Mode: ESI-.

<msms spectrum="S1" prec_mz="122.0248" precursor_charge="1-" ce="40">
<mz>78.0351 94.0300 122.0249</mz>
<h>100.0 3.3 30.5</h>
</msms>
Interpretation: Ion C6H4NO2-, likely [M-H]- of C6H5NO2; structure open. Confidence 0.97. Retention time: 1059 s.
Possible structures for C6H5NO2 [M-H]- (probability): nicotinic acid, O=C(O)c1cccnc1 (0.08) | Isonicotinic acid, O=C(O)c1ccncc1 (0.04) | something else (0.88)
Peak assignments: 78.0351 C5H4N- loss of CO2 | 122.0249 C6H4NO2- (precursor)

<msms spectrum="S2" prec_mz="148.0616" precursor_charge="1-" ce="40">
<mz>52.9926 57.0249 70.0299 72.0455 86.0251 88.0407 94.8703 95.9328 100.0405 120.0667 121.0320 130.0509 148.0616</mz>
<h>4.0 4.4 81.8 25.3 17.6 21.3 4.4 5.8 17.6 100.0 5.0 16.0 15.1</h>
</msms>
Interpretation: Ion formula C5H10NO4-; adduct and structure open. Confidence 1.00. Retention time: 1054 s.
Peak assignments: 70.0299 C3H4NO- loss of C2H6O3 | 72.0455 C3H6NO- loss of C2H4O3 | 86.0251 C3H4NO2- loss of C2H6O2 | 88.0407 C3H6NO2- loss of C2H4O2 | 100.0405 C4H6NO2- loss of CH4O2 | 120.0667 C4H10NO3- loss of CO | 130.0509 C5H8NO3- loss of H2O | 148.0616 C5H10NO4- (precursor)

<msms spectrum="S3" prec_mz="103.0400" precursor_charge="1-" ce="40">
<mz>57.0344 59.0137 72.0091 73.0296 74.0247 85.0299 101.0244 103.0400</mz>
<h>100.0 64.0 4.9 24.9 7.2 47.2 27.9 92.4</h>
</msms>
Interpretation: Ion formula C4H7O3-; adduct and structure open. Confidence 1.00. Retention time: 1060 s.
Peak assignments: 57.0344 C3H5O- loss of CH2O2 | 59.0137 C2H3O2- loss of C2H4O | 73.0296 C3H5O2- loss of CH2O | 85.0299 C4H5O2- loss of H2O | 103.0400 C4H7O3- (precursor)

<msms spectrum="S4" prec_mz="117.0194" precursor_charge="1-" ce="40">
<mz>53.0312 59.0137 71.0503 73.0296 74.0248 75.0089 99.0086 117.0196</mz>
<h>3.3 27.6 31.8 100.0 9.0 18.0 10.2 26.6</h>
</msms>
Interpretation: Ion formula C4H5O4-; adduct and structure open. Confidence 1.00. Retention time: 1052 s.
Peak assignments: 59.0137 C2H3O2- loss of C2H2O2 | 73.0296 C3H5O2- loss of CO2 | 75.0089 C2H3O3- loss of C2H2O | 99.0086 C4H3O3- loss of H2O | 117.0196 C4H5O4- (precursor)

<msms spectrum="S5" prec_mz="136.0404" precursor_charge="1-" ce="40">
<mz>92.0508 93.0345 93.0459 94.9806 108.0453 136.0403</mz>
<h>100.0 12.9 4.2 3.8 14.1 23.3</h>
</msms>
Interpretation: Ion C7H6NO2-, likely [M-H]- of C7H7NO2; structure open. Confidence 0.98. Retention time: 1059 s.
Possible structures for C7H7NO2 [M-H]- (probability): 2-Aminobenzoic acid, Nc1ccccc1C(=O)O (0.05) | N-hydroxy-N-phenylformamide, O=CN(O)c1ccccc1 (0.03) | 4-aminobenzoic acid, Nc1ccc(C(=O)O)cc1 (0.03) | something else (0.89)
Peak assignments: 92.0508 C6H6N- loss of CO2 | 93.0345 C6H5O- loss of HNCO | 108.0453 C6H6NO- loss of CO | 136.0403 C7H6NO2- (precursor)

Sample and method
Species: Mus musculus
Mass spectrometer: Thermo Q Exactive Orbitrap
Material: T cells
Extract: 80% methanol
Run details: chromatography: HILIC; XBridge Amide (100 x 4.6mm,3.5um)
